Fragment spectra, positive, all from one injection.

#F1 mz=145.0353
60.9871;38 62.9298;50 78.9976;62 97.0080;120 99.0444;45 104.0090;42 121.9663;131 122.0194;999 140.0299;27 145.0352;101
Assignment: Not annotated. tR 4.1 min.

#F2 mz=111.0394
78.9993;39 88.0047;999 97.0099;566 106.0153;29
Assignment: No annotation. tR 4.3 min.

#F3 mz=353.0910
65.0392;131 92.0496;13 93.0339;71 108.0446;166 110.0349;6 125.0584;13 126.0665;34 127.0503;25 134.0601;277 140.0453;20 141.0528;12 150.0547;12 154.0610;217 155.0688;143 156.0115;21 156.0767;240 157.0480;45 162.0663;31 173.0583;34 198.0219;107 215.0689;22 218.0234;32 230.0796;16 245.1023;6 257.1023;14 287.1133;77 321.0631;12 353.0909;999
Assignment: Level 2: N4-Acetylsulfadimethoxine | C14H16N4O5S | [M+H]+ | COc1cc(OC)nc(NS(=O)(=O)c2ccc(NC(C)=O)cc2)n1. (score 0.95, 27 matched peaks). tR 4.3 min.
Fragment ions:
353.0909 C14H17N4O5S+ precursor
218.0234 C6H8N3O4S+ (*S(=O)(=O)Nc1nc(OC)cc(OC)n1)
198.0219 C8H8NO3S+ (*S(=O)(=O)c1ccc(NC(C)=O)cc1)
173.0583 C9H7N3O+•
162.0663 C8H8N3O+
157.0480 C5H7N3O3+•
156.0767 C6H10N3O2+ (*Nc1nc(OC)cc(OC)n1)
156.0115 C6H6NO2S+
155.0688 C6H9N3O2+•
154.0610 C6H8N3O2+ (*Nc1nc(OC)cc(OC)n1)
150.0547 C8H8NO2+
140.0453 C5H6N3O2+
134.0601 C8H8NO+ (*c1ccc(NC(C)=O)cc1)
127.0503 C5H7N2O2+
126.0665 C5H8N3O+
108.0446 C6H6NO+
93.0339 C6H5O+
92.0496 C6H6N+
65.0392 C5H5+

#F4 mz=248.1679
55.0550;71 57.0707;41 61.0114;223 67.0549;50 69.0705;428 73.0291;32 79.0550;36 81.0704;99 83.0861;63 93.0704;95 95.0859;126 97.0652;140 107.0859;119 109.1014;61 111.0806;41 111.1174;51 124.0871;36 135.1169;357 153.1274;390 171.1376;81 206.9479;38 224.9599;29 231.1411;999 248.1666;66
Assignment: The ion is C12H26NO2S+. Confidence 0.98. tR 4.5 min.
Fragment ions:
248.1666 C12H26NO2S+ precursor
231.1411 C12H23O2S+ (loss of NH3)
171.1376 C10H19O2+ (loss of C2H7NS)
153.1274 C10H17O+ (loss of C2H9NOS)
135.1169 C10H15+
111.1174 C8H15+
111.0806 C7H11O+
109.1014 C8H13+
107.0859 C8H11+
97.0652 C6H9O+
95.0859 C7H11+
93.0704 C7H9+
83.0861 C6H11+
81.0704 C6H9+
69.0705 C5H9+
67.0549 C5H7+
61.0114 C2H5S+
57.0707 C4H9+
55.0550 C4H7+

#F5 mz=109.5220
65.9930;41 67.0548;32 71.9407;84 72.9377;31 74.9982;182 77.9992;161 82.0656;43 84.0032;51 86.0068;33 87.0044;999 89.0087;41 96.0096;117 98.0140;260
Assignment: Not annotated. tR 4.5 min.

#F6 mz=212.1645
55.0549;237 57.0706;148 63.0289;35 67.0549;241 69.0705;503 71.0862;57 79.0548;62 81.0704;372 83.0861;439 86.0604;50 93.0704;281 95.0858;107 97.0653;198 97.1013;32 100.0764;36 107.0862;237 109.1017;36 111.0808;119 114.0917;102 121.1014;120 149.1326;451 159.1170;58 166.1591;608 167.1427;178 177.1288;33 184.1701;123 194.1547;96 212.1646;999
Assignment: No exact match. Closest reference: Dodecanedioic acid, O=C(O)CCCCCCCCCCC(=O)O ([M+H-H2O]+ 213.1485), shifted by -0.9840 (+HN -O). (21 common, 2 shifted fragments) Ion formula C12H22NO2+. Reads as O replaced by NH (such as acid to amide). The link is tentative. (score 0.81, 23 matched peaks). tR 4.5 min.
Fragment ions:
212.1646 C12H22NO2+ precursor
167.1427 C11H19O+ (loss of CH3NO)
166.1591 C11H20N+ (loss of CH2O2)
159.1170 C12H15+ (loss of 2 H2O + NH3)
149.1326 C11H17+ (loss of CH5NO2)
121.1014 C9H13+ (loss of C3H9NO2)
114.0917 C6H12NO+ (loss of C6H10O)
111.0808 C7H11O+
109.1017 C8H13+
107.0862 C8H11+
97.1013 C7H13+
97.0653 C6H9O+
95.0858 C7H11+
93.0704 C7H9+
83.0861 C6H11+
81.0704 C6H9+
79.0548 C6H7+
71.0862 C5H11+
69.0705 C5H9+
67.0549 C5H7+
57.0706 C4H9+
55.0549 C4H7+

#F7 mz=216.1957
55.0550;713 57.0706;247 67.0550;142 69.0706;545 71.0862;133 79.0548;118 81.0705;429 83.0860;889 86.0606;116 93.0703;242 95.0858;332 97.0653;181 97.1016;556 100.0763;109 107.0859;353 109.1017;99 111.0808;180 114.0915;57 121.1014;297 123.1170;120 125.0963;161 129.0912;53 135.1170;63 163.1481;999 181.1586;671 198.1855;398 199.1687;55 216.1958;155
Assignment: The ion is C12H26NO2+. Likely class: Fatty Acyls. Confidence 1.00. tR 4.6 min.
Fragment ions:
216.1958 C12H26NO2+ precursor
198.1855 C12H24NO+ (loss of H2O)
181.1586 C12H21O+ (loss of H2O + NH3)
163.1481 C12H19+ (loss of 2 H2O + NH3)
135.1170 C10H15+ (loss of C2H11NO2)
129.0912 C7H13O2+ (loss of C5H13N)
123.1170 C9H15+ (loss of C3H11NO2)
121.1014 C9H13+ (loss of C3H13NO2)
114.0915 C6H12NO+
111.0808 C7H11O+
109.1017 C8H13+
107.0859 C8H11+
100.0763 C5H10NO+
97.1016 C7H13+
97.0653 C6H9O+
95.0858 C7H11+
93.0703 C7H9+
86.0606 C4H8NO+
83.0860 C6H11+
81.0705 C6H9+
79.0548 C6H7+
71.0862 C5H11+
69.0706 C5H9+
67.0550 C5H7+
57.0706 C4H9+
55.0550 C4H7+

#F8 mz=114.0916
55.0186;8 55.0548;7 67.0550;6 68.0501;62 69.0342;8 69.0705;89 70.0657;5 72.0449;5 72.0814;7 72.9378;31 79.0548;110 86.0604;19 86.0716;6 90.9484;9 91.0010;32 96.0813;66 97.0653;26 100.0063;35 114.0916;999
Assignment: The ion is C6H12NO+. Confidence 1.00. tR 4.7 min.
Fragment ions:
114.0916 C6H12NO+ precursor
97.0653 C6H9O+ (loss of NH3)
96.0813 C6H10N+ (loss of H2O)
86.0604 C4H8NO+ (loss of C2H4)
79.0548 C6H7+ (loss of H2O + NH3)
72.0814 C4H10N+ (loss of C2H2O)
72.0449 C3H6NO+ (loss of C3H6)
70.0657 C4H8N+ (loss of C2H4O)
69.0705 C5H9+ (loss of CH3NO)
69.0342 C4H5O+ (loss of C2H7N)
68.0501 C4H6N+ (loss of C2H6O)
67.0550 C5H7+ (loss of CH5NO)
55.0548 C4H7+ (loss of C2H5NO)
55.0186 C3H3O+ (loss of C3H9N)

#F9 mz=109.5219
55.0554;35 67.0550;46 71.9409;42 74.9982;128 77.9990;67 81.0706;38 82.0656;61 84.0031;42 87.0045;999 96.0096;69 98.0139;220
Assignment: No annotation. tR 4.7 min.

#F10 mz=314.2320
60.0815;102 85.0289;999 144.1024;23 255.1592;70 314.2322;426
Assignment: Lipid: CAR 10:1 (C17H31NO4, [M+H]+). tR 4.7 min.
Fragment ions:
314.2322 C17H32NO4+ precursor
255.1592 C14H23O4+ (loss of C3H9N)
85.0289 C4H5O2+
60.0815 C3H10N+

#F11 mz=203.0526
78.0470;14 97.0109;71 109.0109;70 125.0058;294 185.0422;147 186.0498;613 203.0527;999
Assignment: [M+H]+, C12H10OS, O=S(c1ccccc1)c1ccccc1, Diphenylsulfoxide [level 2]. tR 4.7 min.
Fragment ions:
203.0527 C12H11OS+ precursor
186.0498 C12H10S+•
185.0422 C12H9S+ (loss of H2O)
125.0058 C6H5OS+ (*S(=O)c1ccccc1)
109.0109 C6H5S+ (loss of C6H6O)
97.0109 C5H5S+

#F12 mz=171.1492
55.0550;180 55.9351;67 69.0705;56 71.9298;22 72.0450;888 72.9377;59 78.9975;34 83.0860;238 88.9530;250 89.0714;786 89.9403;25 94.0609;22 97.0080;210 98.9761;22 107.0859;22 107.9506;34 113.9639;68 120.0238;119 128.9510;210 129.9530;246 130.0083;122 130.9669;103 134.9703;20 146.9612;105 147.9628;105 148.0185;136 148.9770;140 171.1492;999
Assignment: C9H19N2O+; most likely C9H18N2O as [M+H]+. No structure assigned. Confidence 0.98. tR 4.8 min.
Fragment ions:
171.1492 C9H19N2O+ precursor
89.0714 C3H9N2O+ (loss of C6H10)
83.0860 C6H11+ (loss of C3H8N2O)
72.0450 C3H6NO+ (loss of C6H13N)
69.0705 C5H9+
55.0550 C4H7+
Possible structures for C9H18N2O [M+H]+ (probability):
3-Cyclohexyl-1,1-dimethylurea, CN(C)C(=O)NC1CCCCC1: 0.10
none of these: 0.90

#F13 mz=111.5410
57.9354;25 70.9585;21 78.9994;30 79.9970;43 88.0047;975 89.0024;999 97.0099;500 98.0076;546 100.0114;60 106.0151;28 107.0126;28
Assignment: Not annotated. tR 4.8 min.

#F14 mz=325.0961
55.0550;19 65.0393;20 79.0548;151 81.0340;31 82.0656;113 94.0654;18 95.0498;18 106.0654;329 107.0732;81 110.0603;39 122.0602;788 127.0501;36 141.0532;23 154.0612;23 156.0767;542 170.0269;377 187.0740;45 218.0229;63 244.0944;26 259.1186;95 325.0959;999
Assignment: C13H17N4O4S+; most likely C13H16N4O4S as [M+H]+. No structure assigned. Confidence 0.99. tR 4.8 min.
Fragment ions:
325.0959 C13H17N4O4S+ precursor
259.1186 C13H15N4O2+ (loss of H2O2S)
218.0229 C6H8N3O4S+
170.0269 C7H8NO2S+
156.0767 C6H10N3O2+
127.0501 C5H7N2O2+
122.0602 C7H8NO+
110.0603 C6H8NO+
107.0732 C7H9N+•
106.0654 C7H8N+
82.0656 C5H8N+
79.0548 C6H7+
Possible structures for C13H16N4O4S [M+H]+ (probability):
CNc1ccc(S(=O)(=O)Nc2cc(OC)nc(OC)n2)cc1 (in silico): 0.15
none of these: 0.85

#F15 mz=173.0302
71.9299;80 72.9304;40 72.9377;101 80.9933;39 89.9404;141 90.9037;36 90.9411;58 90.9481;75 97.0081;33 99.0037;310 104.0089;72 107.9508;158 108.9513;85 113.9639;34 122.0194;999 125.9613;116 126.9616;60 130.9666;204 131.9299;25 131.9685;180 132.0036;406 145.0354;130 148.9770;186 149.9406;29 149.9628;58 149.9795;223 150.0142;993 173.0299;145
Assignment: Unassigned. tR 4.8 min.

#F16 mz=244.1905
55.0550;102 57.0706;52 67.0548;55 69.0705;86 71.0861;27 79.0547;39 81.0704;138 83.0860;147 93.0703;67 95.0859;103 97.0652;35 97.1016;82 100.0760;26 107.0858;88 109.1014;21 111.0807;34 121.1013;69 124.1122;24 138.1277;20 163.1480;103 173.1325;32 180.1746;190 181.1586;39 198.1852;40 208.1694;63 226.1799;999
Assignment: C13H26NO3+; most likely C13H25NO3 as [M+H]+. No structure assigned. Likely class: Fatty Acyls. Confidence 0.99. tR 4.9 min.
Fragment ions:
226.1799 C13H24NO2+ (loss of H2O)
208.1694 C13H22NO+ (loss of 2 H2O)
198.1852 C12H24NO+ (loss of CH2O2)
180.1746 C12H22N+ (loss of CH2O2 + H2O)
163.1480 C12H19+ (loss of CH7NO3)
121.1013 C9H13+
107.0858 C8H11+
97.1016 C7H13+
95.0859 C7H11+
93.0703 C7H9+
83.0860 C6H11+
81.0704 C6H9+
69.0705 C5H9+
67.0548 C5H7+
57.0706 C4H9+
55.0550 C4H7+
Possible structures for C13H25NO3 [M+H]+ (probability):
13-amino-13-oxotridecanoic acid, NC(=O)CCCCCCCCCCCC(=O)O (in silico): 0.21
none of these: 0.79

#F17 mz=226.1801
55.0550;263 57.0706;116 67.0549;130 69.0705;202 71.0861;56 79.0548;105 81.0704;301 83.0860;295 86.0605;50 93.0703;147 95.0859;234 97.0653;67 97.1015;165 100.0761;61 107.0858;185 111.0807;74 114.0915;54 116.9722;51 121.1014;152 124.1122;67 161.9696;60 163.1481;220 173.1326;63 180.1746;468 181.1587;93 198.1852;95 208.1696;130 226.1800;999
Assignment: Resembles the [M+H-H2O]+ spectrum of FA 13:1;O2 (m/z 227.1642); the precursor differs by +HN -O. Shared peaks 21, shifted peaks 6. That gives C13H24NO2+. Probably O replaced by NH (such as acid to amide); the site is not known. Treat the relationship as a lead only. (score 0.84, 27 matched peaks) Possibly an in-source product of F16. tR 4.9 min.
Fragment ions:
226.1800 C13H24NO2+ precursor
181.1587 C12H21O+ (loss of CH3NO)
180.1746 C12H22N+ (loss of CH2O2)
163.1481 C12H19+ (loss of CH5NO2)
124.1122 C8H14N+
121.1014 C9H13+
114.0915 C6H12NO+
111.0807 C7H11O+
107.0858 C8H11+
100.0761 C5H10NO+
97.1015 C7H13+
97.0653 C6H9O+
95.0859 C7H11+
93.0703 C7H9+
83.0860 C6H11+
81.0704 C6H9+
79.0548 C6H7+
71.0861 C5H11+
69.0705 C5H9+
67.0549 C5H7+
57.0706 C4H9+
55.0550 C4H7+

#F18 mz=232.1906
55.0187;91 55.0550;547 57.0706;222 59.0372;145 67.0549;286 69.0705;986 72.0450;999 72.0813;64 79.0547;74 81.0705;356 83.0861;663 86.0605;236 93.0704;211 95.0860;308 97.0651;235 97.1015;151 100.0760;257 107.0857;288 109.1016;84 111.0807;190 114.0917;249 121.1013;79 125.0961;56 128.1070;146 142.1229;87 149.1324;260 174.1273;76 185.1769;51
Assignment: The ion is C12H26NO3+. Confidence 0.91. tR 5.0 min.
Fragment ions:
149.1324 C11H17+ (loss of CH9NO3)
142.1229 C8H16NO+ (loss of C4H10O2)
128.1070 C7H14NO+
125.0961 C8H13O+
121.1013 C9H13+
114.0917 C6H12NO+
111.0807 C7H11O+
109.1016 C8H13+
107.0857 C8H11+
100.0760 C5H10NO+
97.1015 C7H13+
97.0651 C6H9O+
95.0860 C7H11+
93.0704 C7H9+
86.0605 C4H8NO+
83.0861 C6H11+
81.0705 C6H9+
79.0547 C6H7+
72.0813 C4H10N+
72.0450 C3H6NO+
69.0705 C5H9+
67.0549 C5H7+
57.0706 C4H9+
55.0550 C4H7+
55.0187 C3H3O+

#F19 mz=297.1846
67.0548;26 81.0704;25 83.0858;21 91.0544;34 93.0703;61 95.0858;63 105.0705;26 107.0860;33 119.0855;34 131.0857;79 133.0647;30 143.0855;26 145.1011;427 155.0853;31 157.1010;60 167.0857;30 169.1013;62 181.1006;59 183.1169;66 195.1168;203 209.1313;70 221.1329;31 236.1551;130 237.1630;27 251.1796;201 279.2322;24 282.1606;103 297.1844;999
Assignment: The ion is C20H25O2+. Confidence 1.00. tR 5.0 min.
Fragment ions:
297.1844 C20H25O2+ precursor
251.1796 C19H23+ (loss of CH2O2)
221.1329 C17H17+ (loss of C3H8O2)
195.1168 C15H15+
183.1169 C14H15+
169.1013 C13H13+
167.0857 C13H11+
157.1010 C12H13+
155.0853 C12H11+
145.1011 C11H13+
143.0855 C11H11+
133.0647 C9H9O+
131.0857 C10H11+
119.0855 C9H11+
107.0860 C8H11+
105.0705 C8H9+
95.0858 C7H11+
93.0703 C7H9+
91.0544 C7H7+
83.0858 C6H11+
81.0704 C6H9+
67.0548 C5H7+

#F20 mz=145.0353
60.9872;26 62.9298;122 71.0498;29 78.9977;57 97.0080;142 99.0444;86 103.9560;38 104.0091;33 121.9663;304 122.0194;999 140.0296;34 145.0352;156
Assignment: Unknown. tR 5.0 min.

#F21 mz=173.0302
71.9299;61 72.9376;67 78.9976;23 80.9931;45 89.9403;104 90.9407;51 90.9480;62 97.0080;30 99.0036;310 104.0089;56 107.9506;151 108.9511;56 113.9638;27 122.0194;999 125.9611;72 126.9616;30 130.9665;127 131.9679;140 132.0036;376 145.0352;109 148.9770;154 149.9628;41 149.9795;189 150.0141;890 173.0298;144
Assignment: No confident match or formula. tR 5.0 min.

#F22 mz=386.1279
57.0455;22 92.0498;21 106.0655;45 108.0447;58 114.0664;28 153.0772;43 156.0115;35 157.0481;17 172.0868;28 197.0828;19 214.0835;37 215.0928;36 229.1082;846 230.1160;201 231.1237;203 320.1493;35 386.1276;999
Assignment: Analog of Sulfapyrazole (Cc1cc(NS(=O)(=O)c2ccc(N)cc2)n(-c2ccccc2)n1); mass difference +57.0215, +C2H3NO. (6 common, 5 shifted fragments) That gives C18H19N5O3S ([M+H]+). The scaffold is a hypothesis. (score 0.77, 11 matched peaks). tR 5.1 min.
Fragment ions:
386.1276 C18H20N5O3S+ precursor
231.1237 C12H15N4O+
230.1160 C12H14N4O+•
229.1082 C12H13N4O+
215.0928 C11H11N4O+
172.0868 C10H10N3+
156.0115 C6H6NO2S+
108.0447 C6H6NO+
106.0655 C7H8N+
92.0498 C6H6N+

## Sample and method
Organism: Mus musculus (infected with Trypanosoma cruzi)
Acquired on: Q Exactive
Sample: material: blood plasma; latitude and longitude as deposited: 35.19 N, 97.44 W; method: polar C18, positive mode, Q Exactive; health: acute Chagas disease; treatment: benznidazole; extract: methanol (100%)
Dataset: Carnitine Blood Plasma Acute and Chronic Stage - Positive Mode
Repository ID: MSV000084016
